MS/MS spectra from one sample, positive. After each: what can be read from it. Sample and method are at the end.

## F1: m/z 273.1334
big peaks [> 30 %]: 155.0703 [C8H11O3+],101.0240 [C4H5O3+],183.0655 [C9H11O4+],73.0658 [C4H9O+],101.0604 [C5H9O2+],111.0445 [C6H7O2+]. mid-size peaks [10–30 %]: 171.0653 [C8H11O4+],129.0551 [C6H9O3+],181.0861 [C10H13O3+],199.0603 [C9H11O5+],139.0756 [C8H11O2+],145.0498 [C6H9O4+],86.0972. small peaks [≤ 10 %]: 86.0608.
Annotation: Formula only (level 4): C13H20O6, [M+H]+. RT = 4.5 min

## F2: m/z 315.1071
big peaks [> 30 %]: 117.0550 [C5H9O3+],181.0862 [C10H13O3+],171.0653 [C8H11O4+],111.0445 [C6H7O2+],127.0758 [C7H11O2+]. mid-size peaks [10–30 %]: 141.0913 [C8H13O2+],115.0758 [C6H11O2+],143.1069 [C8H15O2+],145.0861 [C7H13O3+],145.0497 [C6H9O4+],139.0757 [C8H11O2+]. small peaks [≤ 10 %]: 71.0501 [C4H7O+],73.0658 [C4H9O+],57.0346 [C3H5O+].
Annotation: Tentative composition C14H19O8+. RT = 4.4 min

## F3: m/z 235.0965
big peaks [> 30 %]: 101.0604 [C5H9O2+],73.0658 [C4H9O+],107.0498 [C7H7O+],137.0237 [C7H5O3+],135.0445 [C8H7O2+],163.0391 [C9H7O3+]. mid-size peaks [10–30 %]: 235.0965 [C13H15O4+ precursor],143.0708,105.0342 [C7H5O+],161.0962 [C11H13O+],151.0393 [C8H7O3+],218.0272,95.0499 [C6H7O+],171.0805 [C12H11O+].
Annotation: The ion is C13H15O4+. RT = 4.8 min

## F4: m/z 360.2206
big peaks [> 30 %]: 203.1799 [C15H23+],324.1993 [C18H30NO2S+],149.1328 [C11H17+],161.1326 [C12H17+]. mid-size peaks [10–30 %]: 221.1901 [C15H25O+],135.1173 [C10H15+],246.1159 [C11H20NO3S+],122.0275 [C3H8NO2S+],125.0966 [C8H13O+],342.2099 [C18H32NO3S+],115.0758 [C6H11O2+],123.1174 [C9H15+],95.0863 [C7H11+],107.0861 [C8H11+].
Annotation: Likely formula C18H33NO4S ([M+H]+, ion C18H34NO4S+). RT = 4.6 min

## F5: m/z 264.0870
big peaks [> 30 %]: 120.0812 [C8H10N+],121.0652 [C8H9O+],218.0814 [C12H12NO3+]. mid-size peaks [10–30 %]: 143.0706,246.0947,144.0447 [C9H6NO+],99.0084 [C4H3O3+],121.0844. small peaks [≤ 10 %]: 73.0658 [C4H9O+],101.0604 [C5H9O2+],115.0758,117.0550 [C5H9O3+],178.0324,159.0654 [C7H11O4+].
Annotation: Likely formula C13H13NO5 ([M+H]+, ion C13H14NO5+). RT = 4.7 min.
Chance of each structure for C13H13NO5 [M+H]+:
- O=C(O)C=CC(=O)NC(Cc1ccccc1)C(=O)O 0.16
- other 0.84

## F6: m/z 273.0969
big peaks [> 30 %]: 101.0241 [C4H5O3+],73.0658 [C4H9O+],101.0604 [C5H9O2+],129.0551 [C6H9O3+]. mid-size peaks [10–30 %]: 199.0602 [C9H11O5+],145.0498 [C6H9O4+],117.0550 [C5H9O3+],141.0549 [C7H9O3+],155.0704 [C8H11O3+],201.0761 [C9H13O5+],57.0346 [C3H5O+],213.0761 [C10H13O5+],271.1154,121.0289 [C7H5O2+].
Annotation: The ion is C12H17O7+. RT = 4.3 min

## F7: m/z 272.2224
big peaks [> 30 %]: 101.0240 [C4H5O3+],73.0658 [C4H9O+],101.0604 [C5H9O2+],203.1798,236.2009 [C15H26NO+],115.0757 [C6H11O2+],254.2113 [C15H28NO2+],129.0551 [C6H9O3+]. mid-size peaks [10–30 %]: 135.1172 [C10H15+],157.0109,221.1901,86.0972 [C5H12N+],123.1173 [C9H15+],161.1325 [C12H17+].
Annotation: The ion is C15H30NO3+. RT = 3.9 min

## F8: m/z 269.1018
big peaks [> 30 %]: 181.0862 [C10H13O3+],139.0757 [C8H11O2+],121.0289 [C7H5O2+],135.0809 [C9H11O+]. mid-size peaks [10–30 %]: 109.0290 [C6H5O2+],227.1390,182.0897,163.0754 [C10H11O2+],269.0999 [C13H17O6+ precursor],73.0658 [C4H9O+],86.0972. small peaks [≤ 10 %]: 143.0706,101.0604 [C5H9O2+],155.0143.
Annotation: Ion C13H17O6+; neutral C13H16O6, RDBE 6; structure open. RT = 4.5 min

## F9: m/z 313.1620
big peaks [> 30 %]: 313.1620 [C14H26NaO6+ precursor],171.0653 [C8H11O4+],111.0445 [C6H7O2+]. mid-size peaks [10–30 %]: 117.0550 [C5H9O3+],241.1042 [C10H18NaO5+],145.0861 [C7H13O3+]. small peaks [≤ 10 %]: 145.0497 [C6H9O4+],311.1100,139.0756 [C8H11O2+],141.0912 [C8H13O2+],115.0756 [C6H11O2+],129.0550 [C6H9O3+],181.0862,123.0557.
Annotation: Likely formula C14H26O6 ([M+Na]+, ion C14H26NaO6+). RT = 4.8 min

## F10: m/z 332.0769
big peaks [> 30 %]: 252.0656 [C15H10NO3+],152.0344 [C7H6NO3+],117.0551,314.0661 [C16H12NO6+],239.0578 [C14H9NO3+•],171.0654,120.0812 [C8H10N+]. mid-size peaks [10–30 %]: 224.0706 [C14H10NO2+],186.1128,101.0605,111.0445 [C6H7O2+],270.0762 [C15H12NO4+],107.0497 [C7H7O+],73.0658.
Annotation: Formula only (level 4): C16H13NO7, [M+H]+. RT = 4.2 min

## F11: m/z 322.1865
big peaks [> 30 %]: 143.0707. mid-size peaks [10–30 %]: 115.0758 [C6H11O2+],73.0658 [C4H9O+],145.0499 [C6H9O4+],117.0551 [C5H9O3+]. small peaks [≤ 10 %]: 101.0605 [C5H9O2+],144.0740,159.0655 [C7H11O4+],115.0395 [C5H7O3+],187.0605,275.1139.
Annotation: Likely formula C14H24O7 ([M+NH4]+, ion C14H28NO7+). RT = 4.5 min

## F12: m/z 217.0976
big peaks [> 30 %]: 100.0401 [C4H6NO2+],175.0868 [C10H11N2O+],118.0655 [C8H8N+]. mid-size peaks [10–30 %]: 72.0454 [C3H6NO+],158.0602 [C10H8NO+],157.0761 [C10H9N2+],145.0497,117.0550. small peaks [≤ 10 %]: 130.0655 [C9H8N+],176.0903,171.0917 [C11H11N2+],73.0658 [C4H9O+],173.0812,199.0860.
Annotation: The ion is C12H13N2O2+. RT = 4.2 min

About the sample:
Sample origin: Fusarium fujikuroi
Acquired on: Q Exactive
This injection: medium: high-nitrogen ICI medium (60 mM NH4NO3); material: culture extract; treatment: unconditioned medium control
Study: Fusarium
MassIVE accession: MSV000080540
